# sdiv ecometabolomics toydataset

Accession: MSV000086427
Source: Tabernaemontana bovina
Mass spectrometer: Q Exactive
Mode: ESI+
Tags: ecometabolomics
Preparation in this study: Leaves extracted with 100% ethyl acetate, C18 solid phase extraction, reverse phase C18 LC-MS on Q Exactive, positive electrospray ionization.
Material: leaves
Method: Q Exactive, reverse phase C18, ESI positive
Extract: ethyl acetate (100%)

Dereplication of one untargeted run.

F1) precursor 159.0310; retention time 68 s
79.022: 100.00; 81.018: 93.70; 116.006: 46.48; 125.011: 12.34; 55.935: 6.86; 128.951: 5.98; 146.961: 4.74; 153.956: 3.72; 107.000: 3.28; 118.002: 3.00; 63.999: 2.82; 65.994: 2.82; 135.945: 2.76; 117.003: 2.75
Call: No confident match or formula.

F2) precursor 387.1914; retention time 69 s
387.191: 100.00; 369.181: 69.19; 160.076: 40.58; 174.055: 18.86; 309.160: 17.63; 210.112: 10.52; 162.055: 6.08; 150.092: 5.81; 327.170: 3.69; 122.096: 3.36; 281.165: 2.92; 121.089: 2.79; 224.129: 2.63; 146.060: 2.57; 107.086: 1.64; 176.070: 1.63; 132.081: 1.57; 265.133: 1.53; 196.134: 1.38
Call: The ion is C21H27N2O5+. (p = 1.00).
Assigned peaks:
  122.096 C8H12N+
  150.092 C9H12NO+
  160.076 C10H10NO+
  162.055 C9H8NO2+
  174.055 C10H8NO2+
  281.165 C18H21N2O+
  309.160 C19H21N2O2+
  327.170 C19H23N2O3+
  369.181 C21H25N2O4+
  387.191 C21H27N2O5+ (precursor)

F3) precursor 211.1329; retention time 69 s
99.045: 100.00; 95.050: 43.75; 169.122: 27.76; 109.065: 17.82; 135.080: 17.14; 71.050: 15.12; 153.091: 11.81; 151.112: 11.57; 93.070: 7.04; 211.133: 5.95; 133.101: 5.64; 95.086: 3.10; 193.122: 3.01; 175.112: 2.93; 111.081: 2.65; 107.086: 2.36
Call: The ion is C12H19O3+. (p = 1.00).
Assigned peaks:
  71.050 C4H7O+
  93.070 C7H9+
  95.050 C6H7O+
  99.045 C5H7O2+
  109.065 C7H9O+
  133.101 C10H13+
  135.080 C9H11O+
  151.112 C10H15O+
  153.091 C9H13O2+
  169.122 C10H17O2+
  211.133 C12H19O3+ (precursor)

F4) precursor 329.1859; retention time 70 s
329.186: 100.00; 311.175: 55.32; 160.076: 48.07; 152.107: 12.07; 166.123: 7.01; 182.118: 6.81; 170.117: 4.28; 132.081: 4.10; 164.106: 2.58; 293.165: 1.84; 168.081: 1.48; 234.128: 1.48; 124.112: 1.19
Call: C19H25N2O3+; most likely C19H24N2O3 as [M+H]+. No structure assigned. (p = 0.98).
Structure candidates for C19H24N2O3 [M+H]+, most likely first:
  OC1CC2(CCCN3CCC4(O)C(=Nc5ccccc54)C32)CC1O 25%
  CCC12CCCN3CCC4(C(=O)c5ccccc5N4C(O)C1O)C32 18%
  CC1OC(O)CC2CC3N(CCC34C(=O)Nc3ccccc34)CC21 5%
  CCC12CC(O)C3=Nc4ccccc4C3(O)CCN(CC3OC31)C2 (in silico) 4%
  CCC12CC(=O)C3=Nc4ccccc4C3(O)CCN(CC(O)C1)C2 (in silico) 3%
  none of these 45%
Assigned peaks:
  132.081 C9H10N+
  152.107 C9H14NO+
  160.076 C10H10NO+
  166.123 C10H16NO+
  170.117 C9H16NO2+
  182.118 C10H16NO2+
  311.175 C19H23N2O2+
  329.186 C19H25N2O3+ (precursor)

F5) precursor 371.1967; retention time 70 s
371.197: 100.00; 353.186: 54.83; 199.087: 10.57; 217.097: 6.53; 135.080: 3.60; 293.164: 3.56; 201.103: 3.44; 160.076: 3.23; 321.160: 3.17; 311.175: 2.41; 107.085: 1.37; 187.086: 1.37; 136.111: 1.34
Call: The ion is C21H27N2O4+. (p = 0.99).
Assigned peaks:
  135.080 C9H11O+
  160.076 C10H10NO+
  199.087 C12H11N2O+
  201.103 C12H13N2O+
  217.097 C12H13N2O2+
  311.175 C19H23N2O2+
  321.160 C20H21N2O2+
  353.186 C21H25N2O3+
  371.197 C21H27N2O4+ (precursor)

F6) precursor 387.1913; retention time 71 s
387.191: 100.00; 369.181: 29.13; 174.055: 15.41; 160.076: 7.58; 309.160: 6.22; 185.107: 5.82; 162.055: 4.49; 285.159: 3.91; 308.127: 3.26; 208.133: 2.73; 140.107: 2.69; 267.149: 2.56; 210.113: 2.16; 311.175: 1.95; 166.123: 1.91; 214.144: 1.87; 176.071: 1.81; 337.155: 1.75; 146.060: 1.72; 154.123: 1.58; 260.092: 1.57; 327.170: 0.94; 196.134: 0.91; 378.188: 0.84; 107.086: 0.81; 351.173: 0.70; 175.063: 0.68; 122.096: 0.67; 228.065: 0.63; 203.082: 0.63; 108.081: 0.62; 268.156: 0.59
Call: The ion is C21H27N2O5+. (p = 1.00).
Assigned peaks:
  140.107 C8H14NO+
  146.060 C9H8NO+
  154.123 C9H16NO+
  160.076 C10H10NO+
  162.055 C9H8NO2+
  166.123 C10H16NO+
  174.055 C10H8NO2+
  176.071 C10H10NO2+
  185.107 C12H13N2+
  208.133 C12H18NO2+
  210.113 C11H16NO3+
  214.144 C11H20NO3+
  260.092 C14H14NO4+
  267.149 C17H19N2O+
  285.159 C17H21N2O2+
  308.127 C19H18NO3+
  309.160 C19H21N2O2+
  311.175 C19H23N2O2+
  337.155 C20H21N2O3+
  369.181 C21H25N2O4+
  387.191 C21H27N2O5+ (precursor)

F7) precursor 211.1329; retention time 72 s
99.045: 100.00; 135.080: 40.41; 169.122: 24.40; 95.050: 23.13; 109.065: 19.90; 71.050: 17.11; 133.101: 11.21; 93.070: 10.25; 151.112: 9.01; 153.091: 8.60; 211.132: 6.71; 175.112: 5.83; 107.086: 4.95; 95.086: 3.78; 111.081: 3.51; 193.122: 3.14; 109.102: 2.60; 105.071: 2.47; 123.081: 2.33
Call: The ion is C12H19O3+. (p = 1.00).
Assigned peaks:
  71.050 C4H7O+
  93.070 C7H9+
  95.050 C6H7O+
  99.045 C5H7O2+
  107.086 C8H11+
  109.065 C7H9O+
  133.101 C10H13+
  135.080 C9H11O+
  151.112 C10H15O+
  153.091 C9H13O2+
  169.122 C10H17O2+
  175.112 C12H15O+
  211.132 C12H19O3+ (precursor)

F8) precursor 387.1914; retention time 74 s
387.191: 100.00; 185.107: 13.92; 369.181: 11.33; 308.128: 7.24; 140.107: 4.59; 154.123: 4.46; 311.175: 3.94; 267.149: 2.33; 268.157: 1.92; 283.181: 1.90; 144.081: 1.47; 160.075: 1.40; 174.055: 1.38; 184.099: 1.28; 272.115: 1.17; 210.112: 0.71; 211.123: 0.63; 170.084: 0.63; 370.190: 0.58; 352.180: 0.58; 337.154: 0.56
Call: The ion is C21H27N2O5+. (p = 0.99).
Assigned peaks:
  140.107 C8H14NO+
  144.081 C10H10N+
  154.123 C9H16NO+
  160.075 C10H10NO+
  174.055 C10H8NO2+
  185.107 C12H13N2+
  210.112 C11H16NO3+
  211.123 C14H15N2+
  267.149 C17H19N2O+
  268.157 C17H20N2O+•
  283.181 C18H23N2O+
  308.128 C19H18NO3+
  311.175 C19H23N2O2+
  369.181 C21H25N2O4+
  387.191 C21H27N2O5+ (precursor)

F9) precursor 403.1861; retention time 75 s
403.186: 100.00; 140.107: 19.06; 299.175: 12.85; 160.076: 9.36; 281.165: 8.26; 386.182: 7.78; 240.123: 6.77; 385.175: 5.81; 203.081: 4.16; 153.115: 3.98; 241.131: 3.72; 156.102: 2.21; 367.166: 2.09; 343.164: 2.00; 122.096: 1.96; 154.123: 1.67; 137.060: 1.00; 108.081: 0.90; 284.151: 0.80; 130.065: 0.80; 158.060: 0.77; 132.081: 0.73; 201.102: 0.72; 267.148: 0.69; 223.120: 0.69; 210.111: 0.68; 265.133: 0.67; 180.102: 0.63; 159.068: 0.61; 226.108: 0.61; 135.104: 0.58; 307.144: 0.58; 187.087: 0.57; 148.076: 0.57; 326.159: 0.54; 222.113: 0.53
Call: C21H27N2O6+; most likely C21H26N2O6 as [M+H]+. No structure assigned. (p = 0.93).
Assigned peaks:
  108.081 C7H10N+
  122.096 C8H12N+
  130.065 C9H8N+
  137.060 C8H9O2+
  140.107 C8H14NO+
  154.123 C9H16NO+
  156.102 C8H14NO2+
  158.060 C10H8NO+
  160.076 C10H10NO+
  203.081 C11H11N2O2+
  240.123 C12H18NO4+
  241.131 C12H19NO4+•
  281.165 C18H21N2O+
  284.151 C14H22NO5+
  299.175 C18H23N2O2+
  367.166 C21H23N2O4+
  385.175 C21H25N2O5+
  403.186 C21H27N2O6+ (precursor)

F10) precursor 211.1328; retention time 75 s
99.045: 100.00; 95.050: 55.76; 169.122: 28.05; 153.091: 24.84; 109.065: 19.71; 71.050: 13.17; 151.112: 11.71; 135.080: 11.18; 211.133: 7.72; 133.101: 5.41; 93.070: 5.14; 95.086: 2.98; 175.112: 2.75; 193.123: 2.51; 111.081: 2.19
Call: The ion is C12H19O3+. (p = 1.00).
Assigned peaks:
  71.050 C4H7O+
  93.070 C7H9+
  95.050 C6H7O+
  99.045 C5H7O2+
  109.065 C7H9O+
  133.101 C10H13+
  135.080 C9H11O+
  151.112 C10H15O+
  153.091 C9H13O2+
  169.122 C10H17O2+
  211.133 C12H19O3+ (precursor)

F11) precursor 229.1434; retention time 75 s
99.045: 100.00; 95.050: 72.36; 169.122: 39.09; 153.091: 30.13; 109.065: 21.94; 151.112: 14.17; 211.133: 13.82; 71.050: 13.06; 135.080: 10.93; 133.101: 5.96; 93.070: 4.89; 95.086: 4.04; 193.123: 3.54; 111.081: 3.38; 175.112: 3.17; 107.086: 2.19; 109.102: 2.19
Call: C12H21O4+; most likely C12H20O4 as [M+H]+. No structure assigned. (p = 0.96).
Assigned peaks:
  71.050 C4H7O+
  93.070 C7H9+
  95.050 C6H7O+
  95.086 C7H11+
  99.045 C5H7O2+
  109.065 C7H9O+
  133.101 C10H13+
  135.080 C9H11O+
  151.112 C10H15O+
  153.091 C9H13O2+
  169.122 C10H17O2+
  211.133 C12H19O3+

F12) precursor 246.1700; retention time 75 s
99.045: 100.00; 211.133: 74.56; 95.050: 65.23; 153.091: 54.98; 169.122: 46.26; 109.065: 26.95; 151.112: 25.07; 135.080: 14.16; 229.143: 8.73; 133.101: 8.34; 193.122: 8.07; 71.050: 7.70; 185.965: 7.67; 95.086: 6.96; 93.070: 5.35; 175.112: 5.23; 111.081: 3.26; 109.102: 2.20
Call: The ion is C12H24NO4+. (p = 1.00).
Assigned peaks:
  71.050 C4H7O+
  93.070 C7H9+
  95.050 C6H7O+
  95.086 C7H11+
  99.045 C5H7O2+
  109.065 C7H9O+
  133.101 C10H13+
  135.080 C9H11O+
  151.112 C10H15O+
  153.091 C9H13O2+
  169.122 C10H17O2+
  175.112 C12H15O+
  193.122 C12H17O2+
  211.133 C12H19O3+
  229.143 C12H21O4+

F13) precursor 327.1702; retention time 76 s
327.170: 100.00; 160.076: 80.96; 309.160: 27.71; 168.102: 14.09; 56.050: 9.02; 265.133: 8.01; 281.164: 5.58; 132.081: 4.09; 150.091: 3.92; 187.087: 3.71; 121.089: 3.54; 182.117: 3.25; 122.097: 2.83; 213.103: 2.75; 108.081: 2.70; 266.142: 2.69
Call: The ion is C19H23N2O3+. Class: Indoles and derivatives. (p = 1.00).
Assigned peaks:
  56.050 C3H6N+
  132.081 C9H10N+
  150.091 C9H12NO+
  160.076 C10H10NO+
  168.102 C9H14NO2+
  182.117 C10H16NO2+
  187.087 C11H11N2O+
  265.133 C17H17N2O+
  281.164 C18H21N2O+
  309.160 C19H21N2O2+
  327.170 C19H23N2O3+ (precursor)

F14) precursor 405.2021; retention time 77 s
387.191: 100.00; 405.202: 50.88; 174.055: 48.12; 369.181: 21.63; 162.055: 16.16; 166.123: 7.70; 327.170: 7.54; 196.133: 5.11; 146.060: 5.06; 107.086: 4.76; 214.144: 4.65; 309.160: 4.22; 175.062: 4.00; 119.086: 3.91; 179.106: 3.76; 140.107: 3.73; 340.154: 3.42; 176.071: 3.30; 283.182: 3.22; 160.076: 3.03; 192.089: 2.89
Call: C21H29N2O6+; most likely C21H28N2O6 as [M+H]+. No structure assigned. (p = 0.95).
Assigned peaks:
  107.086 C8H11+
  146.060 C9H8NO+
  162.055 C9H8NO2+
  166.123 C10H16NO+
  174.055 C10H8NO2+
  196.133 C11H18NO2+
  214.144 C11H20NO3+
  309.160 C19H21N2O2+
  327.170 C19H23N2O3+
  369.181 C21H25N2O4+
  387.191 C21H27N2O5+
  405.202 C21H29N2O6+ (precursor)

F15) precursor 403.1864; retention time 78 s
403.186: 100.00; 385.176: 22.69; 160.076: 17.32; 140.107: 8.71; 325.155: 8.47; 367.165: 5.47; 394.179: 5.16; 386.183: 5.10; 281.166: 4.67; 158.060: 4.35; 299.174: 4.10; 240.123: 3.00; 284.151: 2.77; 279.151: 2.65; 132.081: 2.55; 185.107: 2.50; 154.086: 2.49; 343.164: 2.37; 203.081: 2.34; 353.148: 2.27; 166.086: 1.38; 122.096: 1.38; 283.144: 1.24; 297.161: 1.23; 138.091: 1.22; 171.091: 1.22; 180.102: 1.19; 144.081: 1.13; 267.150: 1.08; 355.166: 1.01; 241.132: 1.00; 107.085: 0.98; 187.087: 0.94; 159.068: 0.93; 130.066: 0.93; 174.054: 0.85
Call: The ion is C21H27N2O6+. (p = 0.98).
Assigned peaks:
  107.085 C8H11+
  122.096 C8H12N+
  130.066 C9H8N+
  132.081 C9H10N+
  138.091 C8H12NO+
  140.107 C8H14NO+
  144.081 C10H10N+
  154.086 C8H12NO2+
  158.060 C10H8NO+
  160.076 C10H10NO+
  166.086 C9H12NO2+
  171.091 C11H11N2+
  180.102 C10H14NO2+
  185.107 C12H13N2+
  187.087 C11H11N2O+
  203.081 C11H11N2O2+
  240.123 C12H18NO4+
  267.150 C17H19N2O+
  279.151 C18H19N2O+
  281.166 C18H21N2O+
  283.144 C17H19N2O2+
  284.151 C14H22NO5+
  297.161 C18H21N2O2+
  325.155 C19H21N2O3+
  355.166 C20H23N2O4+
  367.165 C21H23N2O4+
  385.176 C21H25N2O5+
  386.183 C21H26N2O5+•
  403.186 C21H27N2O6+ (precursor)

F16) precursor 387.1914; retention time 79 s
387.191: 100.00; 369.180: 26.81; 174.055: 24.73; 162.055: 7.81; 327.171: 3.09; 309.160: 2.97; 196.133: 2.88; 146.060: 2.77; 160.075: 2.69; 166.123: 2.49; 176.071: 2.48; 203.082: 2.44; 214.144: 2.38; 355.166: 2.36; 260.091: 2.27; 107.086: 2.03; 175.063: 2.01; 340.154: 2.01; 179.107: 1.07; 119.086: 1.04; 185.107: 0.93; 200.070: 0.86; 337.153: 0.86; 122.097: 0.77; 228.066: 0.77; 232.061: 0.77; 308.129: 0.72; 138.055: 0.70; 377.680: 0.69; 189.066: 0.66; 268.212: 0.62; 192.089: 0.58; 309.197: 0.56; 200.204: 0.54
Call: The ion is C21H27N2O5+. (p = 1.00).
Assigned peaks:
  107.086 C8H11+
  146.060 C9H8NO+
  160.075 C10H10NO+
  162.055 C9H8NO2+
  166.123 C10H16NO+
  174.055 C10H8NO2+
  176.071 C10H10NO2+
  196.133 C11H18NO2+
  203.082 C11H11N2O2+
  214.144 C11H20NO3+
  260.091 C14H14NO4+
  309.160 C19H21N2O2+
  327.171 C19H23N2O3+
  340.154 C20H22NO4+
  355.166 C20H23N2O4+
  369.180 C21H25N2O4+
  387.191 C21H27N2O5+ (precursor)

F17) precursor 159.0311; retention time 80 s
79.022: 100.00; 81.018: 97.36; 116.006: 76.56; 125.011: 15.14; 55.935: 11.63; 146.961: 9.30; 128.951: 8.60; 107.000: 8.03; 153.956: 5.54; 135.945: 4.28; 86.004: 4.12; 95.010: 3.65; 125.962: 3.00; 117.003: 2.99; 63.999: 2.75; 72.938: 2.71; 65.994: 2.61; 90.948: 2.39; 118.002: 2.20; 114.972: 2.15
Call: No confident match or formula.

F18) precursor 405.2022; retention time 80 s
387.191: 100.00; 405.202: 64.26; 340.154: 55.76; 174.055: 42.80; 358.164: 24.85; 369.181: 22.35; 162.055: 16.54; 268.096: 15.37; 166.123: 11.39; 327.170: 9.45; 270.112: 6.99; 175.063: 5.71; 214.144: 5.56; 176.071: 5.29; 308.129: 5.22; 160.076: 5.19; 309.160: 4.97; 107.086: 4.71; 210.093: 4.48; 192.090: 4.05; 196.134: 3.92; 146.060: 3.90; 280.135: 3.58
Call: C21H29N2O6+; most likely C21H28N2O6 as [M+H]+. No structure assigned. (p = 0.92).
Assigned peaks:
  107.086 C8H11+
  160.076 C10H10NO+
  162.055 C9H8NO2+
  166.123 C10H16NO+
  174.055 C10H8NO2+
  176.071 C10H10NO2+
  210.093 C14H12NO+
  214.144 C11H20NO3+
  268.096 C13H16O6+•
  270.112 C16H16NO3+
  308.129 C19H18NO3+
  309.160 C19H21N2O2+
  327.170 C19H23N2O3+
  340.154 C20H22NO4+
  358.164 C20H24NO5+
  369.181 C21H25N2O4+
  387.191 C21H27N2O5+
  405.202 C21H29N2O6+ (precursor)
